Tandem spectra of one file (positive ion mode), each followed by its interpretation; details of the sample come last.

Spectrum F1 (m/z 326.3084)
62.060 (100, C2H8NO+), 79.053 (7), 83.085 (12, C6H11+), 165.090 (7), 308.237 (5)
NAE 18:1, C20H39NO2, [M+H]+; N-acylethanolamine by its class-specific fragments. Retention 4.1 min.

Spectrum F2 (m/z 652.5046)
89.060 (8), 184.073 (3), 222.143 (3), 291.264 (3), 309.278 (86, C20H37O2+), 310.289 (4), 634.473 (3), 635.472 (68, C34H67O10+ (loss of NH3)), 636.475 (7), 652.498 (100, precursor)
Ion C34H70NO10+, likely [M+NH4]+ of C34H66O10; structure open. Estimated probability 0.96. Retention 4.1 min.
Candidates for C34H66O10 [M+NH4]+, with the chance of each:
  CCCCCCCCC=CCCCCCCCC(=O)OCCOCCOCCOCCOCCOCCOCCOCCO (46%)
  something else (54%)

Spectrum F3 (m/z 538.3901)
71.085 (10, C5H11+), 104.108 (8), 184.074 (14, C5H15NO4P+), 281.177 (17), 283.261 (19, C18H35O2+), 341.175 (5), 429.081 (7), 457.181 (9), 520.379 (5, C27H55NO6P+ (loss of H2O)), 538.388 (100, precursor)
[M+H]+ of LPC 19:0, C27H56NO7P (rule-based lipid annotation). Retention 4.4 min.

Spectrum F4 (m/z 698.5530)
89.061 (30), 133.084 (15), 135.104 (8), 252.157 (6), 311.294 (100, C20H39O2+), 681.508 (8)
Ion C36H76NO11+, likely [M+NH4]+ of C36H72O11; structure open. Class: Fatty Acyls. Estimated probability 0.97. Retention 4.6 min.
Candidates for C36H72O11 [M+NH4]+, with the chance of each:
  CCCCCCCCCCCCCCCCCC(=O)OCCOCCOCCOCCOCCOCCOCCOCCOCCO (49%)
  something else (51%)

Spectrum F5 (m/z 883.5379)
95.050 (6, C6H7O+), 121.097 (5), 243.211 (8, C18H27+), 247.243 (4, C18H31+), 339.289 (30, C21H39O3+), 623.504 (100), 624.510 (12), 724.804 (5), 798.503 (6), 883.543 (5)
Ion C47H80O13P+, likely [M+H]+ of C47H79O13P; structure open. Class: Glycerophospholipids. Estimated probability 0.91. Retention 5.4 min.

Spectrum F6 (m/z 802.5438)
60.080 (1), 184.073 (41, C5H15NO4P+), 802.538 (100, precursor)
Fragments are those of a phosphatidylcholine. Mass fits PC 38:8, C46H76NO8P, as [M+H]+. Only the total of carbons and double bonds is known. Retention 5.5 min.

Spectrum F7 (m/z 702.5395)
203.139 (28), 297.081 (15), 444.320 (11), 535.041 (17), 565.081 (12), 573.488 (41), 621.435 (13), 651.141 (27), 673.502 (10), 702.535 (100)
Not annotated. Retention 5.5 min.

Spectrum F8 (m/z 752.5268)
86.097 (10, C5H12N+), 87.043 (3), 184.075 (54, C12H10NO+), 267.209 (8, C13H32O3P+), 394.323 (4), 623.498 (10), 752.522 (100, precursor)
Lipid: PC 34:5 (C42H74NO8P, [M+H]+). Retention 5.5 min.

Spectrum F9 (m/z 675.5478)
86.096 (3), 124.998 (4, C4HN2O3+), 184.073 (100, C5H15NO4P+), 314.280 (3), 340.292 (4), 675.543 (64, precursor)
Fragments are those of a sphingomyelin. Mass fits SM 32:1;O2, C37H75N2O6P, as [M+H]+. Retention 5.8 min.

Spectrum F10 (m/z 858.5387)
69.069 (12, C5H9+), 184.074 (100), 207.999 (94), 209.002 (11), 651.533 (35, C43H71O4+), 673.519 (82), 674.519 (13), 771.484 (21), 776.516 (21), 858.536 (85, precursor)
Fragments are those of a phosphatidylserine. Mass fits PS 42:9, C48H76NO10P, as [M+H]+. Retention 5.8 min.

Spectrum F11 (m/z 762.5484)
86.097 (7, C5H12N+), 184.073 (100, C5H15NO4P+), 577.518 (5, C37H69O4+), 621.489 (14, C41H65O4+), 762.545 (20, precursor)
[M+H]+ of PC O-36:7, C44H76NO7P (rule-based lipid annotation). Retention 5.8 min.

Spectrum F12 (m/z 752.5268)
69.069 (15, C5H9+), 86.095 (32), 109.103 (13), 146.982 (29, C2H5NaO4P+), 547.466 (14), 569.458 (40, C37H61O4+), 570.454 (5), 693.445 (91, C37H67NaO8P+ (loss of C3H9N)), 694.452 (10, C37H68NaO8P+•), 752.518 (100, precursor)
Ion C40H76NNaO8P+, likely [M+Na]+ of C40H76NO8P; structure open. Class: Glycerophospholipids. Estimated probability 0.96. Retention 5.9 min.

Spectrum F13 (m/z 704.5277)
139.147 (4), 184.073 (100, C5H15NO4P+), 185.076 (13), 704.523 (21, precursor)
Ion C38H75NO8P+, likely [M+H]+ of C38H74NO8P; structure open. Class: Glycerophospholipids. Estimated probability 0.91. Retention 5.9 min.

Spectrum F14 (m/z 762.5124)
223.063 (38, C14H9NO2+•), 225.070 (18), 281.052 (45), 283.046 (35), 355.071 (100, C19H16O5P+), 357.069 (65), 371.101 (31, C20H20O5P+), 373.097 (35, C23H18O3P+), 429.086 (20), 621.488 (94, C41H65O4+)
Fragments are those of a phosphatidylethanolamine. Mass fits PE 38:7, C43H72NO8P, as [M+H]+. Retention 6.0 min.

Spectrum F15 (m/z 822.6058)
86.097 (5, C5H12N+), 146.979 (2), 164.956 (4), 184.074 (100, C5H15NO4P+), 601.507 (3), 764.453 (3), 822.600 (48, precursor)
Ion formula probably C47H85NO8P+. Retention 6.1 min.

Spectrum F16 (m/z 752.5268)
117.068 (5), 267.212 (4, C20H27+), 278.964 (10), 328.265 (7, C22H34NO+), 611.504 (100, C40H67O4+), 612.501 (24, C39H66NO4+), 752.523 (41, precursor)
Level 3: PE 37:5 | C42H74NO8P | [M+H]+. Only the total of carbons and double bonds is known. Retention 6.2 min.

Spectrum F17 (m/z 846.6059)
86.098 (2), 98.983 (3, H4O4P+), 162.956 (3), 184.074 (55, C12H10NO+), 629.717 (2), 664.474 (1), 780.557 (2), 787.464 (14), 788.466 (5), 846.600 (100, precursor)
Composition C49H85NO8P+; not identified further. Class: Glycerophospholipids. Estimated probability 0.91. Retention 6.3 min.

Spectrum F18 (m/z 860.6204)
98.987 (7), 104.107 (1), 184.073 (33, C5H15NO4P+), 656.399 (1), 785.593 (3), 801.488 (2), 802.473 (3), 860.618 (100, precursor)
phosphatidylcholine; PC 42:7; C50H86NO8P; [M+H]+. Retention 6.3 min.

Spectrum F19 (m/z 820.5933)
184.073 (45, C5H15NO4P+), 510.355 (1), 521.058 (1), 542.320 (1), 680.442 (1), 820.586 (100, precursor)
Composition C47H83NO8P+; not identified further. Class: Glycerophospholipids. Estimated probability 0.99. Retention 6.4 min.

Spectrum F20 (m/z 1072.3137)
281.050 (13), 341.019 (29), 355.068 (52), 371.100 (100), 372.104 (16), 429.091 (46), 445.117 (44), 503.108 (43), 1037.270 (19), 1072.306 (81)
Unknown. Retention 6.4 min.

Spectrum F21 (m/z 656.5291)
97.064 (15, C6H9O+), 109.099 (25), 147.119 (25), 173.133 (15, C13H17+), 199.150 (12), 311.259 (100, C19H35O3+), 337.273 (16, C21H37O3+), 385.272 (18, C25H37O3+), 621.478 (19), 639.493 (13, C41H67O5+ (loss of NH3))
Ion C41H70NO5+, likely [M+NH4]+ of C41H66O5; structure open. Class: Glycerolipids. Estimated probability 0.99. Retention 6.4 min.

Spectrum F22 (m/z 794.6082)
124.999 (6, C2H6O4P+), 171.115 (10), 184.073 (100, C5H15NO4P+), 482.361 (6, C24H53NO6P+), 647.489 (3), 652.536 (12), 653.545 (42), 735.496 (6), 783.578 (6), 790.578 (5)
Level 3: PC O-38:5 | C46H84NO7P | [M+H]+. Retention 6.5 min.

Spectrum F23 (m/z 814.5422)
164.007 (12, C2H8NNaO4P+), 184.074 (8), 186.081 (7), 461.271 (5, C26H40NO4P+•), 673.520 (35), 674.516 (9, C44H68NO4+), 691.529 (5), 771.493 (23, C43H73NaO8P+ (loss of C2H5N)), 772.498 (6), 814.534 (100, precursor)
Composition C45H78NNaO8P+; not identified further. Class: Glycerophospholipids. Estimated probability 0.97. Retention 6.5 min.

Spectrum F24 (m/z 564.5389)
60.044 (3), 69.070 (3), 252.269 (3), 264.268 (52, C18H34N+), 265.267 (5), 282.279 (10, C18H36NO+), 516.513 (3), 528.514 (14, C36H66NO+ (loss of 2 H2O)), 546.525 (100, C36H68NO2+ (loss of H2O)), 547.529 (17)
ceramide; Cer 18:1;O2/18:1; C36H69NO3; [M+H]+. Retention 6.5 min.

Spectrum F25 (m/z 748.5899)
86.097 (1), 104.103 (2), 124.998 (2), 166.064 (1), 184.073 (44, C5H15NO4P+), 184.976 (1), 356.070 (1), 493.337 (2), 748.585 (100, precursor)
Fragments are those of a phosphatidylcholine. Mass fits PC 33:0, C41H82NO8P, as [M+H]+. Sum composition; the individual chains are not resolved. Retention 6.6 min.

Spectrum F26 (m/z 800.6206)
86.097 (1), 184.074 (59, C5H15NO4P+), 185.079 (2), 489.048 (2), 659.565 (2), 800.616 (100, precursor)
Composition C45H87NO8P+; not identified further. Class: Glycerophospholipids. Estimated probability 1.00. Retention 6.6 min.

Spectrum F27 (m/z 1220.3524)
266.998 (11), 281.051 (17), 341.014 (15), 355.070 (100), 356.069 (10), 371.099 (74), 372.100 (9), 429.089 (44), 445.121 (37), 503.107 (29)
No confident match or formula. Retention 6.7 min.

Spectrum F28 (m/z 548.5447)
163.152 (14), 252.268 (19, C17H34N+), 264.270 (100, C18H34N+), 265.271 (42), 273.189 (13), 282.283 (27), 283.279 (31), 530.537 (4)
Fragments are those of a ceramide. Mass fits Cer 18:1;O2/18:0, C36H71NO3, as [M+H-H2O]+. Retention 6.8 min.

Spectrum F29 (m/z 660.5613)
71.086 (34, C5H11+), 85.101 (16, C6H13+), 91.054 (22, C7H7+), 131.087 (35), 135.119 (14), 201.164 (16, C15H21+), 313.274 (35, C19H37O3+), 341.305 (100, C21H41O3+), 342.315 (21, C24H40N+), 359.257 (31, C23H35O3+)
Composition C41H74NO5+; not identified further. Class: Glycerolipids. Estimated probability 1.00. Retention 6.8 min.

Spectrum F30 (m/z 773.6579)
71.074 (5), 184.073 (100, C5H15NO4P+), 632.564 (7), 633.575 (3), 773.653 (53, precursor)
sphingomyelin; SM 39:1;O2; C44H89N2O6P; [M+H]+. Retention 6.9 min.

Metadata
Acquired on: 6560 Q-TOF LC/MS
Study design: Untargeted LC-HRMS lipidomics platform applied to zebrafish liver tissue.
Run type: pooled QC
Study: Lipidomics of zebrafish liver tissues
Tags: lipidomics
Repository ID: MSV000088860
